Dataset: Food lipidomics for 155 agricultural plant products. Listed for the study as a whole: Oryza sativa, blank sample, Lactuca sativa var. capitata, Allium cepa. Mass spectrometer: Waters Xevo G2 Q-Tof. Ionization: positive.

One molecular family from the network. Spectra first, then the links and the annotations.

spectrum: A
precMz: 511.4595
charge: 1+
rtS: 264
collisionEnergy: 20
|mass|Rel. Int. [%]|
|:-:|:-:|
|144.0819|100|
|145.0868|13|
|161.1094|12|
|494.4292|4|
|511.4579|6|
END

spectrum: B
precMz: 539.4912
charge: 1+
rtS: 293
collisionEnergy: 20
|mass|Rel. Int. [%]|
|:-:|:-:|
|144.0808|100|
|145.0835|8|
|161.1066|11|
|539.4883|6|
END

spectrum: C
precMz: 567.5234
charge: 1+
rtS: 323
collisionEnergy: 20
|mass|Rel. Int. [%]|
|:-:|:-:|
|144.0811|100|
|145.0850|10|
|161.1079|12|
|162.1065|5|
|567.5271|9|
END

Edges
B vs A: delta m/z 28.0317, +C2H4
C vs A: delta m/z 56.0639, +C4H8

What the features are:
A: [M+H]+ of tryptamine-C24:0 (C34H58N2O); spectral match. CCCCCCCCCCCCCCCCCCCCCCCC(=O)NCCc1c[nH]c2ccccc12 Chain, branch and double-bond positions are not determined. Compound class: Organoheterocyclic compounds / Indoles and derivatives.
B: Assigned ions: 161.1066 C10H13N2+, 144.0808 C10H10N+. C36H62N2O, seen as [M+H]+. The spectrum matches N-Cerotoyltryptamine, CCCCCCCCCCCCCCCCCCCCCCCCCC(=O)NCCc1c[nH]c2ccccc12 (MSI level 2). Chain, branch and double-bond positions are not determined.
C: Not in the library, but it fragments like Tryptamide 482.4 (CCCCCCCCCCCCCCCCCCCCCC(O)=NCCc1c[nH]c2ccccc12) offset by +84.0939 = +C6H12. So [M+H]+ of C38H66N2O. Reads as C6H12 more (longer chain).
